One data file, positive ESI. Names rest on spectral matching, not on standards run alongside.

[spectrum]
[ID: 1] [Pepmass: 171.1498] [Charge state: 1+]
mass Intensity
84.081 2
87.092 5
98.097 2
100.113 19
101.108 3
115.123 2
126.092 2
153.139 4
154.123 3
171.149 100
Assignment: Ion C9H19N2O+, likely [M+H]+ of C9H18N2O; structure open. Likely class: Carboxylic acids and derivatives. RT = 0.3 min.
Peak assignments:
- 84.081 C5H10N+ loss of C4H9NO
- 87.092 C4H11N2+ loss of C5H8O
- 98.097 C6H12N+ loss of C3H7NO
- 100.113 C6H14N+ loss of C3H5NO
- 101.108 C5H13N2+ loss of C4H6O
- 115.123 C6H15N2+ loss of C3H4O
- 126.092 C7H12NO+ loss of C2H7N
- 153.139 C9H17N2+ loss of H2O
- 154.123 C9H16NO+ loss of NH3
- 171.149 C9H19N2O+ precursor
Ranked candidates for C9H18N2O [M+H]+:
- 2-amino-N-cyclohexylpropanamide, CC(N)C(=O)NC1CCCCC1 (0.27)
- something else (0.73)

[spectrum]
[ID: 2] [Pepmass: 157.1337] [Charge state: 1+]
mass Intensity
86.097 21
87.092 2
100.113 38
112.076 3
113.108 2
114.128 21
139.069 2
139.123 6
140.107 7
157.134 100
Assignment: Ion C8H17N2O+, likely [M+H]+ of C8H16N2O; structure open. RT = 0.3 min.
Peak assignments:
- 86.097 C5H12N+ loss of C3H5NO
- 87.092 C4H11N2+ loss of C4H6O
- 100.113 C6H14N+ loss of C2H3NO
- 112.076 C6H10NO+ loss of C2H7N
- 113.108 C6H13N2+ loss of C2H4O
- 114.128 C7H16N+ loss of HNCO
- 139.123 C8H15N2+ loss of H2O
- 140.107 C8H14NO+ loss of NH3
- 157.134 C8H17N2O+ precursor

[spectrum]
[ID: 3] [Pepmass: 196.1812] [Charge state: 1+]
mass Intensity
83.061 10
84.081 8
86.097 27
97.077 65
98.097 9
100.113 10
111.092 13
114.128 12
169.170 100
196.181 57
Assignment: Ion C11H22N3+, likely [M+H]+ of C11H21N3; structure open. RT = 0.3 min.
Peak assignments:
- 83.061 C4H7N2+
- 84.081 C5H10N+
- 86.097 C5H12N+
- 97.077 C5H9N2+ loss of C6H13N
- 98.097 C6H12N+ loss of C5H10N2
- 100.113 C6H14N+ loss of C5H8N2
- 111.092 C6H11N2+ loss of C5H11N
- 114.128 C7H16N+ loss of C4H6N2
- 169.170 C10H21N2+ loss of HCN
- 196.181 C11H22N3+ precursor

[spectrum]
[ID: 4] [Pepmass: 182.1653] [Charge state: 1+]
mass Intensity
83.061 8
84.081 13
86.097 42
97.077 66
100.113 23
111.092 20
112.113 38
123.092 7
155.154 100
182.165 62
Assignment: Ion C10H20N3+, likely [M+H]+ of C10H19N3; structure open. RT = 0.3 min.
Peak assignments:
- 83.061 C4H7N2+ loss of C6H13N
- 84.081 C5H10N+ loss of C5H10N2
- 86.097 C5H12N+ loss of C5H8N2
- 97.077 C5H9N2+ loss of C5H11N
- 100.113 C6H14N+ loss of C4H6N2
- 111.092 C6H11N2+ loss of C4H9N
- 112.113 C7H14N+ loss of C3H6N2
- 123.092 C7H11N2+ loss of C3H9N
- 155.154 C9H19N2+ loss of HCN
- 182.165 C10H20N3+ precursor

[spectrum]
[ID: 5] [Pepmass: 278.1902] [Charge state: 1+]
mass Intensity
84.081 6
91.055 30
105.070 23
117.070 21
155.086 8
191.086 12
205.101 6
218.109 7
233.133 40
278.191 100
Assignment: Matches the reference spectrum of Amitriptyline. Formula C20H23N, ion [M+H]+, structure CN(C)CCC=C1c2ccccc2CCc2ccccc21. (Benzenoids / Dibenzocycloheptenes). RT = 0.7 min.
Peak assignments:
- 84.081 C5H10N+
- 91.055 C7H7+ benzyl/tropylium
- 105.070 C8H9+
- 117.070 C9H9+
- 155.086 C12H11+
- 191.086 C15H11+ loss of C5H13N
- 205.101 C16H13+ (*C=C1c2ccccc2CCc2ccccc21)
- 233.133 C18H17+ loss of C2H7N
- 278.191 C20H24N+ precursor

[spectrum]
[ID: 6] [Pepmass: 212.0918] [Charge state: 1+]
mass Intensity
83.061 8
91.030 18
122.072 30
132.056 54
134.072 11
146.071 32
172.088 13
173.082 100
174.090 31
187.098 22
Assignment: Composition C9H11N5Na+; not identified further. Another ion of the same compound would help confirm this. RT = 11.9 min.
Peak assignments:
- 83.061 C4H7N2+
- 91.030 C5H3N2+
- 122.072 C6H8N3+ loss of C3H3N2Na
- 132.056 C7H6N3+ loss of C2H5N2Na
- 134.072 C7H8N3+ loss of C2H3N2Na
- 173.082 C9H9N4+ loss of H2NNa

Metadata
Instrument: Q Exactive
Sample: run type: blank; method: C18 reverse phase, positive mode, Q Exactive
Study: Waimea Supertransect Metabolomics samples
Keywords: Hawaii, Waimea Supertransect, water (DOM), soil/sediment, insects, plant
